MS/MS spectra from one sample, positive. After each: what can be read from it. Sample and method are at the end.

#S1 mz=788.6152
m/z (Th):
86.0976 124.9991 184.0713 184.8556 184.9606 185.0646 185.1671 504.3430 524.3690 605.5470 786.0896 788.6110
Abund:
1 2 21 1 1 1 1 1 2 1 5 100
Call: Fragments are those of a phosphatidylcholine. Mass fits PC 36:1, C44H86NO8P, as [M+H]+. RT = 428 s.
Peak assignments: 124.9991 C2H6O4P+; 524.3690 C26H55NO7P+; 788.6110 precursor

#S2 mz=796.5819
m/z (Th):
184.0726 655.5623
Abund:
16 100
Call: The ion is C45H83NO8P+. RT = 430 s.
Peak assignments: 184.0726 C5H15NO4P+; 655.5623 C43H75O4+

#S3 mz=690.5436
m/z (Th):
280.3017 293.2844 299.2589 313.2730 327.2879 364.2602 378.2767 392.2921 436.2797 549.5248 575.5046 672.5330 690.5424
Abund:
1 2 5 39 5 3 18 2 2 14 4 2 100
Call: Ion C38H77NO7P+, likely [M+H]+ of C38H76NO7P; structure open. Class: Glycerophospholipids. RT = 431 s.
Peak assignments: 293.2844 C20H37O+; 299.2589 C18H35O3+; 313.2730 C19H37O3+; 327.2879 C20H39O3+; 364.2602 C18H39NO4P+; 392.2921 C20H43NO4P+; 436.2797 C21H43NO6P+; 549.5248 C36H69O3+; 575.5046 C37H67O4+; 672.5330 C38H75NO6P+ (loss of H2O); 690.5424 precursor

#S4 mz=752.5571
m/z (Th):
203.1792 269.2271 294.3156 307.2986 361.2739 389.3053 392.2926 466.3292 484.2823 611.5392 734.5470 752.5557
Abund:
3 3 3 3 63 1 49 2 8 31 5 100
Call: Lipid PE O-38:5 (C43H78NO7P, [M+H]+); chains and positions are not fixed. RT = 434 s.
Peak assignments: 203.1792 C15H23+; 294.3156 C20H40N+; 307.2986 C21H39O+; 361.2739 C23H37O3+; 484.2823 C25H43NO6P+; 611.5392 C41H71O3+; 734.5470 C43H77NO6P+ (loss of H2O); 752.5557 precursor

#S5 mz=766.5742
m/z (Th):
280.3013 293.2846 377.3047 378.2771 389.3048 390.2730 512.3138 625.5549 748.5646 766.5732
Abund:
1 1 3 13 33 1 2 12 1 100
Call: The ion is C44H81NO7P+. Class: Glycerophospholipids. RT = 434 s.
Peak assignments: 377.3047 C24H41O3+; 389.3048 C25H41O3+; 512.3138 C27H47NO6P+; 625.5549 C42H73O3+; 748.5646 C44H79NO6P+ (loss of H2O); 766.5732 precursor

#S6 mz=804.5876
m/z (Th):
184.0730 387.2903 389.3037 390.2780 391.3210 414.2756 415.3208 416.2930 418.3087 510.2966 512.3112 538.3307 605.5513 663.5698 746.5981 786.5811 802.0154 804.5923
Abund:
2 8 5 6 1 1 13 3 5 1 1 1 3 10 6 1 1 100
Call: The ion is C47H83NO7P+. RT = 435 s.
Peak assignments: 184.0730 C5H15NO4P+; 387.2903 C25H39O3+; 389.3037 C25H41O3+; 391.3210 C25H43O3+; 415.3208 C27H43O3+; 510.2966 C27H45NO6P+; 512.3112 C27H47NO6P+; 538.3307 C29H49NO6P+; 605.5513 C39H73O4+; 663.5698 C45H75O3+; 746.5981 C46H83O5P+•; 786.5811 C47H81NO6P+ (loss of H2O); 804.5923 precursor

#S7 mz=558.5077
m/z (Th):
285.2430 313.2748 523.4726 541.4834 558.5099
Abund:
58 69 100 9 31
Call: diacylglycerol; DG 14:0_16:0; C33H64O5; [M+NH4]+. Branching and the place of the chain on the backbone are not determined. RT = 436 s.
Peak assignments: 285.2430 C17H33O3+; 313.2748 C19H37O3+; 523.4726 C33H63O4+ (loss of H2O + NH3); 541.4834 C33H65O5+ (loss of NH3); 558.5099 precursor

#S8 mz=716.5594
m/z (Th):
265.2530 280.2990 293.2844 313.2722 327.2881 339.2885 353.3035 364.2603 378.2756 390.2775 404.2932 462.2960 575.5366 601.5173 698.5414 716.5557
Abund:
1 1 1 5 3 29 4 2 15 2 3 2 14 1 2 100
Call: Ion C40H79NO7P+, likely [M+H]+ of C40H78NO7P; structure open. RT = 437 s.
Peak assignments: 293.2844 C20H37O+; 313.2722 C19H37O3+; 327.2881 C20H39O3+; 339.2885 C21H39O3+; 353.3035 C22H41O3+; 364.2603 C18H39NO4P+; 378.2756 C19H41NO4P+; 404.2932 C21H43NO4P+; 462.2960 C23H45NO6P+; 575.5366 C38H71O3+; 601.5173 C39H69O4+; 716.5557 precursor

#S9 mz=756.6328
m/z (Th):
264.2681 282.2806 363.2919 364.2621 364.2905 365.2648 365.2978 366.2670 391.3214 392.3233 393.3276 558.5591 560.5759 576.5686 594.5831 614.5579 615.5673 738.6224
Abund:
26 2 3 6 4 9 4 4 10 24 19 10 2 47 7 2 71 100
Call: Lipid HexCer 38:1;O2 (C44H85NO8, [M+H]+); chains and positions are not fixed. RT = 440 s.
Peak assignments: 264.2681 C18H34N+; 364.2621 C25H34NO+; 391.3214 C25H43O3+; 558.5591 C38H72NO+; 576.5686 C38H74NO2+; 594.5831 C38H76NO3+; 615.5673 C41H75O3+; 738.6224 C44H84NO7+ (loss of H2O)

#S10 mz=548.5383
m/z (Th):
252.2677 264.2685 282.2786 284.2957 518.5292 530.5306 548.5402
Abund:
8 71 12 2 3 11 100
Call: The ion is C36H70NO2+. Class: Sphingolipids. RT = 441 s.
Peak assignments: 252.2677 C17H34N+; 264.2685 C18H34N+; 282.2786 C18H36NO+; 530.5306 C36H68NO+ (loss of H2O); 548.5402 precursor

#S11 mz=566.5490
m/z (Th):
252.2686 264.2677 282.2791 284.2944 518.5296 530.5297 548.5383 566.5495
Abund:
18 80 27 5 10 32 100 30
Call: Level 3: Cer 18:1;O2/18:0 | C36H71NO3 | [M+H]+. RT = 441 s.
Peak assignments: 252.2686 C17H34N+; 264.2677 C18H34N+; 282.2791 C18H36NO+; 284.2944 C18H38NO+; 518.5296 C35H68NO+ (loss of CH4O2); 530.5297 C36H68NO+ (loss of 2 H2O); 548.5383 C36H70NO2+ (loss of H2O); 566.5495 precursor

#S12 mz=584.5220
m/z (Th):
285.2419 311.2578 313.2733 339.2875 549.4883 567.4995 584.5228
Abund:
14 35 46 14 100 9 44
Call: diacylglycerol; DG 32:1; C35H66O5; [M+NH4]+. RT = 444 s.
Peak assignments: 285.2419 C17H33O3+; 311.2578 C19H35O3+; 313.2733 C19H37O3+; 339.2875 C21H39O3+; 549.4883 C35H65O4+ (loss of H2O + NH3); 567.4995 C35H67O5+ (loss of NH3); 584.5228 precursor

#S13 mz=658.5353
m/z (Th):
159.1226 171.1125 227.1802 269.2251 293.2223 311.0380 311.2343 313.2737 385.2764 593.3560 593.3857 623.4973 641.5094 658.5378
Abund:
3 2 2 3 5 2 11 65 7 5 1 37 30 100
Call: Fragments are those of a diacylglycerol. Mass fits DG 16:0_22:6, C41H68O5, as [M+NH4]+. RT = 445 s.
Peak assignments: 269.2251 C20H29+; 311.2343 C22H31O+; 313.2737 C19H37O3+; 641.5094 C41H69O5+ (loss of NH3); 658.5378 precursor

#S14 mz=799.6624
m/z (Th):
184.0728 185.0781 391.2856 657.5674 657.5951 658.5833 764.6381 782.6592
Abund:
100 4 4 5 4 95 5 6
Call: Level 3: SM 41:2;O2 | C46H91N2O6P | [M+H]+. RT = 445 s.
Peak assignments: 184.0728 C5H15NO4P+; 657.5674 C38H78N2O4P+

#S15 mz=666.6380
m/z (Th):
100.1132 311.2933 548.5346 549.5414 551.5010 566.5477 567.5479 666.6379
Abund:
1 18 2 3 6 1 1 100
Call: The ion is C42H84NO4+. Class: Fatty Acyls. RT = 447 s.
Peak assignments: 311.2933 C20H39O2+; 549.5414 C40H69+; 551.5010 C35H67O4+; 566.5477 C36H72NO3+; 567.5479 C40H71O+ (loss of C2H13NO3); 666.6379 precursor

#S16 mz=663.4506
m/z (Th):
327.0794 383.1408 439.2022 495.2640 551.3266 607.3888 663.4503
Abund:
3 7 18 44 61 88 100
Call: [M+H]+ of Tris(2,4-di-tert-butylphenyl)phosphate (C42H63O4P); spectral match. CC(C)(C)c1ccc(OP(=O)(Oc2ccc(C(C)(C)C)cc2C(C)(C)C)Oc2ccc(C(C)(C)C)cc2C(C)(C)C)c(C(C)(C)C)c1. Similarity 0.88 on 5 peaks. RT = 450 s.
Peak assignments: 383.1408 C22H24O4P+; 439.2022 C26H32O4P+; 495.2640 C30H40O4P+; 551.3266 C34H48O4P+; 607.3888 C38H56O4P+ (loss of C4H8); 663.4503 precursor

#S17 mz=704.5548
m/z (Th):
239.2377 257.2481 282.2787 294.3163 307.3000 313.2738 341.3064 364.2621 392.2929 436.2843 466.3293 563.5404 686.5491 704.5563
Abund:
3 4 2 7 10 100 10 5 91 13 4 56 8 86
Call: Ion C39H79NO7P+, likely [M+H]+ of C39H78NO7P; structure open. Class: Glycerophospholipids. RT = 450 s.
Peak assignments: 294.3163 C20H40N+; 307.3000 C21H39O+; 313.2738 C19H37O3+; 341.3064 C21H41O3+; 392.2929 C20H43NO4P+; 436.2843 C21H43NO6P+; 466.3293 C23H49NO6P+; 563.5404 C37H71O3+; 686.5491 C39H77NO6P+ (loss of H2O); 704.5563 precursor

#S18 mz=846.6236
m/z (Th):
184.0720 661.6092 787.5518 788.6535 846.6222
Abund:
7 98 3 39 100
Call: phosphatidylserine; PS 40:1; C46H88NO10P; [M+H]+. RT = 453 s.
Peak assignments: 661.6092 C43H81O4+; 846.6222 precursor

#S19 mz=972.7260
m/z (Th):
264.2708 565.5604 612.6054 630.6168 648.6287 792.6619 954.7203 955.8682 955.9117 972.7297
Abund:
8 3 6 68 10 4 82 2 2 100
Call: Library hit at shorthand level: Hex2Cer 18:1;O2/24:1 | C54H101NO13 | [M+H]+. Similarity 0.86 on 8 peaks. RT = 456 s.
Peak assignments: 612.6054 C42H78NO+; 630.6168 C42H80NO2+; 648.6287 C42H82NO3+; 954.7203 C54H100NO12+ (loss of H2O); 972.7297 precursor

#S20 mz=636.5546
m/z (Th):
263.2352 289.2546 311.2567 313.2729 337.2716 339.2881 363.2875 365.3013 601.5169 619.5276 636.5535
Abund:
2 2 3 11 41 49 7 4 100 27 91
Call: Fragments are those of a diacylglycerol. Mass fits DG 18:1_18:2, C39H70O5, as [M+NH4]+. RT = 458 s.
Peak assignments: 313.2729 C19H37O3+; 337.2716 C21H37O3+; 339.2881 C21H39O3+; 363.2875 C23H39O3+; 601.5169 C39H69O4+ (loss of H2O + NH3); 619.5276 C39H71O5+ (loss of NH3); 636.5535 precursor

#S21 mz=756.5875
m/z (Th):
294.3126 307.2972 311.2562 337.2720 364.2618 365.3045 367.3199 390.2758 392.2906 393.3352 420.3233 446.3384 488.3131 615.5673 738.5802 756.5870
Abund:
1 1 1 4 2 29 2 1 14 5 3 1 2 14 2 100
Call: Lipid PE O-38:3 (C43H82NO7P, [M+H]+); chains and positions are not fixed. RT = 466 s.
Peak assignments: 337.2720 C21H37O3+; 365.3045 C23H41O3+; 367.3199 C23H43O3+; 392.2906 C20H43NO4P+; 393.3352 C25H45O3+; 420.3233 C22H47NO4P+; 488.3131 C25H47NO6P+; 615.5673 C41H75O3+; 738.5802 C43H81NO6P+ (loss of H2O); 756.5870 precursor

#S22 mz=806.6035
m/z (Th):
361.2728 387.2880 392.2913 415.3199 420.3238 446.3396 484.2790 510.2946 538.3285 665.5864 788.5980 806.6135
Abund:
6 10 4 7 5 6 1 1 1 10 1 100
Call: Ion C47H85NO7P+, likely [M+H]+ of C47H84NO7P; structure open. Class: Glycerophospholipids. RT = 466 s.
Peak assignments: 361.2728 C23H37O3+; 387.2880 C25H39O3+; 392.2913 C20H43NO4P+; 415.3199 C27H43O3+; 446.3396 C24H49NO4P+; 484.2790 C25H43NO6P+; 510.2946 C27H45NO6P+; 538.3285 C29H49NO6P+; 665.5864 C45H77O3+; 788.5980 C47H83NO6P+ (loss of H2O); 806.6135 precursor

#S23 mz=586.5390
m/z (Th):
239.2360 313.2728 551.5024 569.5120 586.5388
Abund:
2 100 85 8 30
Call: [M+NH4]+ of DG 16:0_16:0, C35H68O5 (rule-based lipid annotation). RT = 467 s.
Peak assignments: 313.2728 C19H37O3+; 551.5024 C35H67O4+ (loss of H2O + NH3); 569.5120 C35H69O5+ (loss of NH3); 586.5388 precursor

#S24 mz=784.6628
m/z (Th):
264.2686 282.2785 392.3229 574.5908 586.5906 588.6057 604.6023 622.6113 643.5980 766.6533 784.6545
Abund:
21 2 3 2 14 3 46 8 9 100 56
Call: Formula C46H89NO8 ([M+H]+), rings plus double bonds: 3. No structure assigned. RT = 471 s.
Peak assignments: 264.2686 C18H34N+; 586.5906 C40H76NO+; 604.6023 C40H78NO2+; 622.6113 C40H80NO3+; 643.5980 C43H79O3+; 766.6533 C46H88NO7+ (loss of H2O)

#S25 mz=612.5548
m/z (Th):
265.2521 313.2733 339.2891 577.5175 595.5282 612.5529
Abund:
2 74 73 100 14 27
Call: Lipid: DG 16:0_18:1 (C37H70O5, [M+NH4]+). RT = 473 s.
Peak assignments: 313.2733 C19H37O3+; 339.2891 C21H39O3+; 577.5175 C37H69O4+ (loss of H2O + NH3); 595.5282 C37H71O5+ (loss of NH3); 612.5529 precursor

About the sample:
Source: Homo sapiens
Strain: GSC 8-11
Material: cultured cells
Genotype: scrambled shRNA control
Title: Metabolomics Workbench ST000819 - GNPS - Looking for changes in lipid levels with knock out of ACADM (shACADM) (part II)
